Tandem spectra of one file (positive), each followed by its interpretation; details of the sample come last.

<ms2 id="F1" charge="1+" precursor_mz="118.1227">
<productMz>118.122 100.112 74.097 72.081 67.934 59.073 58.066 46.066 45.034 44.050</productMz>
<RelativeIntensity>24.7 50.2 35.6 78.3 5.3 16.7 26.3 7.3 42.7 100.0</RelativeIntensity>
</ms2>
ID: Level 2: N,N-Diethylethanolamine | C6H15NO | [M+H]+ | CCN(CC)CCO. Compound class: Organic nitrogen compounds / Organonitrogen compounds. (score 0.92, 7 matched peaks).
Peak assignments: 118.122 C6H16NO+ precursor | 100.112 C6H14N+ | 74.097 C4H12N+ | 72.081 C4H10N+ | 58.066 C3H8N+ | 45.034 C2H5O+ | 44.050 C2H6N+

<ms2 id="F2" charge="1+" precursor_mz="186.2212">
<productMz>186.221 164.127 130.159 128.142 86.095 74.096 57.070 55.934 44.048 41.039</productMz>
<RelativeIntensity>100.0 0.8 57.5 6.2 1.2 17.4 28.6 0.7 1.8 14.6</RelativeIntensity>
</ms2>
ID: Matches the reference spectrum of Tributylamine. Formula C12H27N, ion [M+H]+, structure CCCCN(CCCC)CCCC. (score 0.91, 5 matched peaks).
Peak assignments: 186.221 C12H28N+ precursor | 130.159 C8H20N+ (piece *N(CCCC)CCCC) | 128.142 C8H18N+ (piece *N(CCCC)CCCC) | 74.096 C4H12N+ | 57.070 C4H9+ (piece *CCCC)

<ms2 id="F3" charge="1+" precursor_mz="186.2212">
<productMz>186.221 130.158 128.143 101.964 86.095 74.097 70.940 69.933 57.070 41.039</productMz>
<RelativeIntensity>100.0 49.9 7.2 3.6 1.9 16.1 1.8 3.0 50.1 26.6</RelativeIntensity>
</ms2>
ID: Ion formula C12H28N+; adduct and structure open. Class: Organonitrogen compounds. Confidence 1.00.
Peak assignments: 186.221 C12H28N+ precursor | 130.158 C8H20N+ | 128.143 C8H18N+ | 74.097 C4H12N+ | 57.070 C4H9+ | 41.039 C3H5+

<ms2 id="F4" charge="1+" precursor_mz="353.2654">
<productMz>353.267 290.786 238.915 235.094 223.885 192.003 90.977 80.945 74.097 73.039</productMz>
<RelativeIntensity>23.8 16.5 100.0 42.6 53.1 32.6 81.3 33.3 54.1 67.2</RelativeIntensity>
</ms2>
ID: Unknown.

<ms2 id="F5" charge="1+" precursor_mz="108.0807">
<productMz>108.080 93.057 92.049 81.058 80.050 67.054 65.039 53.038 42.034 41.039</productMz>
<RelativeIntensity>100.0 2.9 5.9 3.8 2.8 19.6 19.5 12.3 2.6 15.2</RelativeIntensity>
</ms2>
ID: Formula C7H9N, ion [M+H]+. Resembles 2,6-Dimethylpyridine (Cc1cccc(C)n1) but not peak for peak; possibly an isomer. (Organoheterocyclic compounds > Pyridines and derivatives). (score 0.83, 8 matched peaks).
Peak assignments: 108.080 C7H10N+ precursor | 93.057 C6H7N+• | 92.049 C6H6N+ | 67.054 C5H7+ | 65.039 C5H5+ | 42.034 C2H4N+ | 41.039 C3H5+

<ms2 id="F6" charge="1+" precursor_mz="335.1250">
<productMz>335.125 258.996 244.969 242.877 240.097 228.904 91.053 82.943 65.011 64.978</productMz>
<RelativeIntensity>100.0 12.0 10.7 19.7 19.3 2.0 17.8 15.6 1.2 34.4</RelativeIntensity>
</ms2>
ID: No confident match or formula.

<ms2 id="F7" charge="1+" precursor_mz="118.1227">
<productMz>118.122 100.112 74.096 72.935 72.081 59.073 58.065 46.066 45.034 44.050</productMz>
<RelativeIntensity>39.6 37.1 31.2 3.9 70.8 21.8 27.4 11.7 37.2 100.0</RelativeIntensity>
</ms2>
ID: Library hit: N,N-Diethylethanolamine; C6H15NO; [M+H]+; CCN(CC)CCO. (Organonitrogen compounds). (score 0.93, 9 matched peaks).
Peak assignments: 118.122 C6H16NO+ precursor | 100.112 C6H14N+ | 74.096 C4H12N+ | 72.081 C4H10N+ | 58.065 C3H8N+ | 46.066 C2H8N+ | 45.034 C2H5O+ | 44.050 C2H6N+

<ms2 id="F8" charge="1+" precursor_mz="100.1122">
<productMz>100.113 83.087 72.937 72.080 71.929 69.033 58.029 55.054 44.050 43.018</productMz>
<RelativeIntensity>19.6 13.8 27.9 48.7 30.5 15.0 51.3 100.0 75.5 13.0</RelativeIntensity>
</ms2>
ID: Likely formula C6H13N ([M+H]+, ion C6H14N+). Confidence 0.96.
Peak assignments: 100.113 C6H14N+ precursor | 72.080 C4H10N+ | 55.054 C4H7+ | 44.050 C2H6N+
Chance of each structure for C6H13N [M+H]+: 13% CC1CCCCN1 | 6% Cyclohexylamine, NC1CCCCC1 | 3% 2,5-dimethylpyrrolidine, CC1CCC(C)N1 | 78% other

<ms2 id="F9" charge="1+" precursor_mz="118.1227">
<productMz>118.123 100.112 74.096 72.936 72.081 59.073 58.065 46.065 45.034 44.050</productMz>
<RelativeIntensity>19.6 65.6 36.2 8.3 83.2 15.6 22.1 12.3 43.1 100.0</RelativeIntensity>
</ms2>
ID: [M+H]+ of N,N-Diethylethanolamine (C6H15NO); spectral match. CCN(CC)CCO Isomers are not excluded. Class: Organic nitrogen compounds / Organonitrogen compounds. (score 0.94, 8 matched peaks).
Peak assignments: 118.123 C6H16NO+ precursor | 100.112 C6H14N+ | 74.096 C4H12N+ | 72.081 C4H10N+ | 58.065 C3H8N+ | 46.065 C2H8N+ | 45.034 C2H5O+ | 44.050 C2H6N+

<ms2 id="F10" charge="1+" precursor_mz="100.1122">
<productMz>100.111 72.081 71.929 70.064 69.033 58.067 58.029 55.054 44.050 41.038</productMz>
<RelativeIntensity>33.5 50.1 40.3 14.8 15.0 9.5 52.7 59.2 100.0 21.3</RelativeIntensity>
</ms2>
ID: Likely formula C6H13N ([M+H]+, ion C6H14N+). Confidence 0.97.
Peak assignments: 100.111 C6H14N+ precursor | 72.081 C4H10N+ | 70.064 C4H8N+ | 55.054 C4H7+ | 44.050 C2H6N+ | 41.038 C3H5+
Chance of each structure for C6H13N [M+H]+: 13% CC1CCCCN1 | 6% Cyclohexylamine, NC1CCCCC1 | 3% 2,5-dimethylpyrrolidine, CC1CCC(C)N1 | 78% other

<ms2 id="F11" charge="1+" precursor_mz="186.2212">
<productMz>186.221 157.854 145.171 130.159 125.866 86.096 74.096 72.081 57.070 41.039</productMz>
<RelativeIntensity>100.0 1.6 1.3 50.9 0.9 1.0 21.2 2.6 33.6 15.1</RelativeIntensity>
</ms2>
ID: C12H27N, seen as [M+H]+. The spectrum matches Tributylamine, CCCCN(CCCC)CCCC (MSI level 2). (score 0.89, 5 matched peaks).
Peak assignments: 186.221 C12H28N+ precursor | 130.159 C8H20N+ (piece *N(CCCC)CCCC) | 86.096 C5H12N+ | 74.096 C4H12N+ | 72.081 C4H10N+ | 57.070 C4H9+ (piece *CCCC)

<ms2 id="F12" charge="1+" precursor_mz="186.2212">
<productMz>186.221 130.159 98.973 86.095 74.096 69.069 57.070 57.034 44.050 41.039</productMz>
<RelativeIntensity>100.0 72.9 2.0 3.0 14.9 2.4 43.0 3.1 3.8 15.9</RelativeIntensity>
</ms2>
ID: Ion formula C12H28N+; adduct and structure open. Class: Organonitrogen compounds. Confidence 1.00.
Peak assignments: 186.221 C12H28N+ precursor | 130.159 C8H20N+ | 74.096 C4H12N+ | 57.070 C4H9+ | 44.050 C2H6N+ | 41.039 C3H5+

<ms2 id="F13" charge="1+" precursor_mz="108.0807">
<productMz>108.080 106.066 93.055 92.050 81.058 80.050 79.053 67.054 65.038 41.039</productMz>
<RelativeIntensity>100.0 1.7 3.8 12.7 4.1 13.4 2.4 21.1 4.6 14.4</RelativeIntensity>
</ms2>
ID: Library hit: 2,6-Dimethylpyridine; C7H9N; [M+H]+; Cc1cccc(C)n1. Compound class: Organoheterocyclic compounds / Pyridines and derivatives. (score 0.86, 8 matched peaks).
Peak assignments: 108.080 C7H10N+ precursor | 80.050 C5H6N+ | 67.054 C5H7+ | 65.038 C5H5+ | 41.039 C3H5+

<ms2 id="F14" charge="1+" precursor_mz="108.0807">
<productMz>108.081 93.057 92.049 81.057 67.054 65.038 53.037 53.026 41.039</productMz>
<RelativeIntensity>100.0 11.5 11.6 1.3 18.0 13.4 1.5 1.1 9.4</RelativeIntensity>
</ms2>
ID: Neutral formula C7H9N ([M+H]+); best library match 2,6-Dimethylpyridine, SMILES Cc1cccc(C)n1. Belongs to Organoheterocyclic compounds > Pyridines and derivatives. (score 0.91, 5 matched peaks).
Peak assignments: 108.081 C7H10N+ precursor | 93.057 C6H7N+• | 92.049 C6H6N+ | 67.054 C5H7+ | 65.038 C5H5+ | 41.039 C3H5+

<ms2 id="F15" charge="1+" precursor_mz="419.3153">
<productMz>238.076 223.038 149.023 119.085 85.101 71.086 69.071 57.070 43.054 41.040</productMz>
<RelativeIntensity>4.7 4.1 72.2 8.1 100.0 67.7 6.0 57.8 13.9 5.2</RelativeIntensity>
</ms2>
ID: [M+H]+ of Bis(3,5,5-trimethylhexyl) phthalate (C26H42O4); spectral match. C(C)(CCOC(=O)c1ccccc1C(=O)OCCC(C)CC(C)(C)C)CC(C)(C)C Could also be Maxacalcitol (C=C1C(=CC=C2CCCC3(C)C2CCC3C(C)OCCC(C)(C)O)CC(O)CC1O). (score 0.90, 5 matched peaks).
Peak assignments: 149.023 C8H5O3+ | 85.101 C6H13+ | 71.086 C5H11+ | 57.070 C4H9+ | 43.054 C3H7+

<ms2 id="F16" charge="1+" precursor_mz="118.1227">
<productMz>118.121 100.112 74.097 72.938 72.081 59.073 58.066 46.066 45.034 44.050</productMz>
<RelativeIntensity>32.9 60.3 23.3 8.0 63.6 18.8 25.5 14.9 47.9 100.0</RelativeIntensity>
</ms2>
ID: N,N-Diethylethanolamine, C6H15NO, [M+H]+, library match (level 2). SMILES CCN(CC)CCO. (Organonitrogen compounds). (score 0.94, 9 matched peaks).
Peak assignments: 118.121 C6H16NO+ precursor | 100.112 C6H14N+ | 74.097 C4H12N+ | 72.081 C4H10N+ | 58.066 C3H8N+ | 46.066 C2H8N+ | 45.034 C2H5O+ | 44.050 C2H6N+

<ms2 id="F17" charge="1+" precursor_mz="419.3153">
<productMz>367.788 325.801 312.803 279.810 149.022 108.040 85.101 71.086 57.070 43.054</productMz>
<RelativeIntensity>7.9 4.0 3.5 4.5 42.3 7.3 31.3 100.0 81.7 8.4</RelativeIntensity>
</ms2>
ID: Bis(3,5,5-trimethylhexyl) phthalate, C26H42O4, [M+H]+, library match (level 2). SMILES C(C)(CCOC(=O)c1ccccc1C(=O)OCCC(C)CC(C)(C)C)CC(C)(C)C Alternative with the same formula: Diisononyl phthalate (CC(C)CCCCCCOC(=O)c1ccccc1C(=O)OCCCCCCC(C)C). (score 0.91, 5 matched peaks).
Peak assignments: 85.101 C6H13+ | 71.086 C5H11+ | 57.070 C4H9+ | 43.054 C3H7+

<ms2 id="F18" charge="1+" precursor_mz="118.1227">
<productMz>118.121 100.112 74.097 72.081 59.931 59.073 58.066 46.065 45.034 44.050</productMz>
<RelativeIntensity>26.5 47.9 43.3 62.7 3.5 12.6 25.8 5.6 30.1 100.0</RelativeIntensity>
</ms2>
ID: C6H15NO, seen as [M+H]+. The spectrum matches N,N-Diethylethanolamine, CCN(CC)CCO (MSI level 2). (Organic nitrogen compounds / Organonitrogen compounds). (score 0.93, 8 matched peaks).
Peak assignments: 118.121 C6H16NO+ precursor | 100.112 C6H14N+ | 74.097 C4H12N+ | 72.081 C4H10N+ | 58.066 C3H8N+ | 46.065 C2H8N+ | 45.034 C2H5O+ | 44.050 C2H6N+

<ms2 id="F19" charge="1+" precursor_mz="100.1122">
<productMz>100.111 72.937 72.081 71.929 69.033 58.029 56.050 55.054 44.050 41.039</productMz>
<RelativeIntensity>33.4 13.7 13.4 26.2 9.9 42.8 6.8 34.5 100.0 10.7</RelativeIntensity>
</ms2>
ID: Likely formula C6H13N ([M+H]+, ion C6H14N+). Confidence 0.97.
Peak assignments: 100.111 C6H14N+ precursor | 72.081 C4H10N+ | 56.050 C3H6N+ | 55.054 C4H7+ | 44.050 C2H6N+ | 41.039 C3H5+
Chance of each structure for C6H13N [M+H]+: 13% CC1CCCCN1 | 6% Cyclohexylamine, NC1CCCCC1 | 3% 2,5-dimethylpyrrolidine, CC1CCC(C)N1 | 78% other

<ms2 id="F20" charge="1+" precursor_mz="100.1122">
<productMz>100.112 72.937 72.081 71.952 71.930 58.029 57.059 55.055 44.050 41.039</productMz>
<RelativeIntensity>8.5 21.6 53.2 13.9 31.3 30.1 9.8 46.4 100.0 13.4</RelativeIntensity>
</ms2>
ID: Likely formula C6H13N ([M+H]+, ion C6H14N+). Confidence 0.97.
Peak assignments: 100.112 C6H14N+ precursor | 72.081 C4H10N+ | 55.055 C4H7+ | 44.050 C2H6N+ | 41.039 C3H5+
Chance of each structure for C6H13N [M+H]+: 13% CC1CCCCN1 | 6% Cyclohexylamine, NC1CCCCC1 | 3% 2,5-dimethylpyrrolidine, CC1CCC(C)N1 | 78% other

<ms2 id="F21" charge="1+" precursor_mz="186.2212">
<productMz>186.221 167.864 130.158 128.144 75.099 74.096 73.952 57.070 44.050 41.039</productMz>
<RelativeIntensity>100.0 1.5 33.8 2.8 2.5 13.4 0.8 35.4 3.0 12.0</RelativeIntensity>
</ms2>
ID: Ion formula C12H28N+; adduct and structure open. Class: Organonitrogen compounds. Confidence 1.00.
Peak assignments: 186.221 C12H28N+ precursor | 130.158 C8H20N+ | 128.144 C8H18N+ | 74.096 C4H12N+ | 57.070 C4H9+ | 44.050 C2H6N+ | 41.039 C3H5+

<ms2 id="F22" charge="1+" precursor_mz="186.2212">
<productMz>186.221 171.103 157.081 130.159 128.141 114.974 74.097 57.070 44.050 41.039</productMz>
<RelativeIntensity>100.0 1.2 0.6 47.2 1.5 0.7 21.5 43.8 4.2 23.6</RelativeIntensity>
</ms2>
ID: Ion formula C12H28N+; adduct and structure open. Class: Organonitrogen compounds. Confidence 1.00.
Peak assignments: 186.221 C12H28N+ precursor | 130.159 C8H20N+ | 74.097 C4H12N+ | 57.070 C4H9+ | 44.050 C2H6N+ | 41.039 C3H5+

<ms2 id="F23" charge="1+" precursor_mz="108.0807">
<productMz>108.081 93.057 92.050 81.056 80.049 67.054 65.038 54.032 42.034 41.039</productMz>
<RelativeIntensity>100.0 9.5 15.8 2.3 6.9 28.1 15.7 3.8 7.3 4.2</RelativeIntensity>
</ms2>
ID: Neutral formula C7H9N ([M+H]+); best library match 2,6-Dimethylpyridine, SMILES Cc1cccc(C)n1. A positional isomer or stereoisomer could give the same spectrum. Class: Organoheterocyclic compounds > Pyridines and derivatives. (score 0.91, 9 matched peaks).
Peak assignments: 108.081 C7H10N+ precursor | 93.057 C6H7N+• | 92.050 C6H6N+ | 80.049 C5H6N+ | 67.054 C5H7+ | 65.038 C5H5+ | 42.034 C2H4N+ | 41.039 C3H5+

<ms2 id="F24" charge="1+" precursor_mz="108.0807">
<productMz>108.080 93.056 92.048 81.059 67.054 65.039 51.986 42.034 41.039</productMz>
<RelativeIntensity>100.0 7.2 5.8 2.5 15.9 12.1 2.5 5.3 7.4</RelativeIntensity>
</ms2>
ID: Putatively 2,6-Dimethylpyridine (C7H9N, [M+H]+): Cc1cccc(C)n1. Belongs to Pyridines and derivatives. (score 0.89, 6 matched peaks).
Peak assignments: 108.080 C7H10N+ precursor | 67.054 C5H7+ | 65.039 C5H5+ | 42.034 C2H4N+ | 41.039 C3H5+

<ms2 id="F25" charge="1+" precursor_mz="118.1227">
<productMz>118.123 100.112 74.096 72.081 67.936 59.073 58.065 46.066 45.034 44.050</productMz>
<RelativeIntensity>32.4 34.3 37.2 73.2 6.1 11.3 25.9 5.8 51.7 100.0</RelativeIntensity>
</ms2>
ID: Neutral formula C6H15NO ([M+H]+); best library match N,N-Diethylethanolamine, SMILES CCN(CC)CCO. Stereochemistry is not determined. (Organic nitrogen compounds / Organonitrogen compounds). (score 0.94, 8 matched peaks).
Peak assignments: 118.123 C6H16NO+ precursor | 100.112 C6H14N+ | 74.096 C4H12N+ | 72.081 C4H10N+ | 58.065 C3H8N+ | 46.066 C2H8N+ | 45.034 C2H5O+ | 44.050 C2H6N+

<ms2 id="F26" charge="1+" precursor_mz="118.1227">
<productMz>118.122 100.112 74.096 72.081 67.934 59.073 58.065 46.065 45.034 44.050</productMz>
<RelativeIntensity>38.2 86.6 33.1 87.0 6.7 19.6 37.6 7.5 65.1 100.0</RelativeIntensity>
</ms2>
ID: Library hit: N,N-Diethylethanolamine; C6H15NO; [M+H]+; CCN(CC)CCO. Compound class: Organic nitrogen compounds > Organonitrogen compounds. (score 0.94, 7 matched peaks).
Peak assignments: 118.122 C6H16NO+ precursor | 100.112 C6H14N+ | 74.096 C4H12N+ | 72.081 C4H10N+ | 58.065 C3H8N+ | 46.065 C2H8N+ | 45.034 C2H5O+ | 44.050 C2H6N+

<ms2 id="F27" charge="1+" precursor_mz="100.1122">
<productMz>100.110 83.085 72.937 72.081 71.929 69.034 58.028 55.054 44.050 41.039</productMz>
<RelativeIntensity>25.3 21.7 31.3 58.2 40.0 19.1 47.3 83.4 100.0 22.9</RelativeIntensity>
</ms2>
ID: Likely formula C6H13N ([M+H]+, ion C6H14N+). Confidence 0.96.
Peak assignments: 83.085 C6H11+ | 72.081 C4H10N+ | 55.054 C4H7+ | 44.050 C2H6N+ | 41.039 C3H5+
Chance of each structure for C6H13N [M+H]+: 13% CC1CCCCN1 | 6% Cyclohexylamine, NC1CCCCC1 | 3% 2,5-dimethylpyrrolidine, CC1CCC(C)N1 | 78% other

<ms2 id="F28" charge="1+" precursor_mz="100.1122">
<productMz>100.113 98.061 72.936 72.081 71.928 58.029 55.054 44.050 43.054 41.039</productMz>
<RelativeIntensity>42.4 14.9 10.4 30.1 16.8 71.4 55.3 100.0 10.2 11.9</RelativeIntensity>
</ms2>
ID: Likely formula C6H13N ([M+H]+, ion C6H14N+). Confidence 0.96.
Peak assignments: 100.113 C6H14N+ precursor | 72.081 C4H10N+ | 55.054 C4H7+ | 44.050 C2H6N+ | 43.054 C3H7+ | 41.039 C3H5+
Chance of each structure for C6H13N [M+H]+: 13% CC1CCCCN1 | 6% Cyclohexylamine, NC1CCCCC1 | 3% 2,5-dimethylpyrrolidine, CC1CCC(C)N1 | 78% other

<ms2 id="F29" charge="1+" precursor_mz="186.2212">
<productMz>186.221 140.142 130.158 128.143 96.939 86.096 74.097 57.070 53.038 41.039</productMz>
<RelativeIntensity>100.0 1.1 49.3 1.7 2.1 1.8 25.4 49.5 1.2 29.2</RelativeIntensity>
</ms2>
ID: Ion formula C12H28N+; adduct and structure open. Class: Organonitrogen compounds. Confidence 1.00.
Peak assignments: 186.221 C12H28N+ precursor | 130.158 C8H20N+ | 74.097 C4H12N+ | 57.070 C4H9+ | 41.039 C3H5+

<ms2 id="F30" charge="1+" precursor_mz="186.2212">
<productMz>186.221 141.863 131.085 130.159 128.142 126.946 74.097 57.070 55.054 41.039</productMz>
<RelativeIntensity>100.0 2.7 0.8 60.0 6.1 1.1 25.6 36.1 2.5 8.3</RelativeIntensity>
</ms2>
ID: Ion formula C12H28N+; adduct and structure open. Class: Organonitrogen compounds. Confidence 1.00.
Peak assignments: 186.221 C12H28N+ precursor | 130.159 C8H20N+ | 74.097 C4H12N+ | 57.070 C4H9+ | 55.054 C4H7+ | 41.039 C3H5+

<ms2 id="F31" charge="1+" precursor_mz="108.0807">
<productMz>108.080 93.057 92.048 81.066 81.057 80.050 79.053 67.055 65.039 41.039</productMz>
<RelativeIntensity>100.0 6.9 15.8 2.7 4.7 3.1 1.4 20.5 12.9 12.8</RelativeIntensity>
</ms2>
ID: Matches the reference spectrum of 2,6-Dimethylpyridine. Formula C7H9N, ion [M+H]+, structure Cc1cccc(C)n1. No standard was run, so an isomer is possible. Belongs to Organoheterocyclic compounds > Pyridines and derivatives. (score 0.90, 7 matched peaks).
Peak assignments: 108.080 C7H10N+ precursor | 93.057 C6H7N+• | 92.048 C6H6N+ | 80.050 C5H6N+ | 67.055 C5H7+ | 65.039 C5H5+ | 41.039 C3H5+

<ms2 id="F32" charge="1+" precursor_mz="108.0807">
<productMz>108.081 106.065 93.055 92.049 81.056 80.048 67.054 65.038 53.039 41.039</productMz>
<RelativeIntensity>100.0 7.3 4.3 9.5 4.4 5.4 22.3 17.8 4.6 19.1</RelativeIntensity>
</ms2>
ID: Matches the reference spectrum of 2,6-Dimethylpyridine. Formula C7H9N, ion [M+H]+, structure Cc1cccc(C)n1. Belongs to Organoheterocyclic compounds / Pyridines and derivatives. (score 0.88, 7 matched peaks).
Peak assignments: 108.081 C7H10N+ precursor | 92.049 C6H6N+ | 67.054 C5H7+ | 65.038 C5H5+ | 41.039 C3H5+

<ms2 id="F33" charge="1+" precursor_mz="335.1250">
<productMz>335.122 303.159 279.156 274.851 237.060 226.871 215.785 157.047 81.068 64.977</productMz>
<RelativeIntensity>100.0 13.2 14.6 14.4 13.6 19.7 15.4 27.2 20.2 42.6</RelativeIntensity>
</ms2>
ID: Unknown.

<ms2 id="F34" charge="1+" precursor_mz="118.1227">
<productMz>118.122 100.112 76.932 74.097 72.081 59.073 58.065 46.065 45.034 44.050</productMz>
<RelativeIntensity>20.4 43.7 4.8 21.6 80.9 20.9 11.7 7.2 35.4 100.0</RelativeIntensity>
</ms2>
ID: Level 2: N,N-Diethylethanolamine | C6H15NO | [M+H]+ | C(C)N(CC)CCO. Compound class: Organic nitrogen compounds / Organonitrogen compounds. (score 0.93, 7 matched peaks).
Peak assignments: 118.122 C6H16NO+ precursor | 100.112 C6H14N+ | 74.097 C4H12N+ | 72.081 C4H10N+ | 58.065 C3H8N+ | 46.065 C2H8N+ | 45.034 C2H5O+ | 44.050 C2H6N+

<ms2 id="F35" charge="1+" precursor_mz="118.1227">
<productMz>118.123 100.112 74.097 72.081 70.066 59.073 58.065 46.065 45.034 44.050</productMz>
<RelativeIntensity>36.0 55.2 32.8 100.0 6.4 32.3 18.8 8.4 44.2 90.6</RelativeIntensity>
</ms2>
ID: C6H15NO, seen as [M+H]+. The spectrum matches N,N-Diethylethanolamine, CCN(CC)CCO (MSI level 2). Compound class: Organic nitrogen compounds / Organonitrogen compounds. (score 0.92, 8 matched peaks).
Peak assignments: 118.123 C6H16NO+ precursor | 100.112 C6H14N+ | 74.097 C4H12N+ | 72.081 C4H10N+ | 70.066 C4H8N+ | 58.065 C3H8N+ | 46.065 C2H8N+ | 45.034 C2H5O+ | 44.050 C2H6N+

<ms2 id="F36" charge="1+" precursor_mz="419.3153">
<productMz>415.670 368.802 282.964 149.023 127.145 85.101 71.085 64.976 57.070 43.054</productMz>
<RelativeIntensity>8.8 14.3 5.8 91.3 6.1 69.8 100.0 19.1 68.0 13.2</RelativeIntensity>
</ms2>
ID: Bis(3,5,5-trimethylhexyl) phthalate, C26H42O4, [M+H]+, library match (level 2). SMILES CC(CCOC(=O)c1ccccc1C(=O)OCCC(C)CC(C)(C)C)CC(C)(C)C A positional isomer or stereoisomer could give the same spectrum. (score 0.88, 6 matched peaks).
Peak assignments: 149.023 C8H5O3+ | 85.101 C6H13+ | 71.085 C5H11+ | 57.070 C4H9+ | 43.054 C3H7+

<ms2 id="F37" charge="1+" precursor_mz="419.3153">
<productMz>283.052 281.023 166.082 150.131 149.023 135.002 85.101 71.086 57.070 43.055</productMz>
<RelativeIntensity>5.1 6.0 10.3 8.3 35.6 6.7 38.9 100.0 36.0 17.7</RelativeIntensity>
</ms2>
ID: Putatively Bis(3,5,5-trimethylhexyl) phthalate (C26H42O4, [M+H]+): CC(CCOC(=O)c1ccccc1C(=O)OCCC(C)CC(C)(C)C)CC(C)(C)C Could also be Maxacalcitol (C=C1C(=CC=C2CCCC3(C)C2CCC3C(C)OCCC(C)(C)O)CC(O)CC1O). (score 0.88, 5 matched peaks).
Peak assignments: 149.023 C8H5O3+ | 85.101 C6H13+ | 71.086 C5H11+ | 57.070 C4H9+ | 43.055 C3H7+

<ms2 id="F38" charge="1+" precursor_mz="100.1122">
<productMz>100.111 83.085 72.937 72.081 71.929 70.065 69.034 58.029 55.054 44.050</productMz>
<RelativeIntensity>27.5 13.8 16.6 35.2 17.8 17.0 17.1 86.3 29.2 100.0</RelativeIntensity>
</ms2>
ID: Likely formula C6H13N ([M+H]+, ion C6H14N+). Confidence 0.96.
Peak assignments: 100.111 C6H14N+ precursor | 83.085 C6H11+ | 72.081 C4H10N+ | 70.065 C4H8N+ | 55.054 C4H7+ | 44.050 C2H6N+
Chance of each structure for C6H13N [M+H]+: 13% CC1CCCCN1 | 6% Cyclohexylamine, NC1CCCCC1 | 3% 2,5-dimethylpyrrolidine, CC1CCC(C)N1 | 78% other

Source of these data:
Sample origin: Homo sapiens
MS platform: 6545 Q-TOF LC/MS
Study: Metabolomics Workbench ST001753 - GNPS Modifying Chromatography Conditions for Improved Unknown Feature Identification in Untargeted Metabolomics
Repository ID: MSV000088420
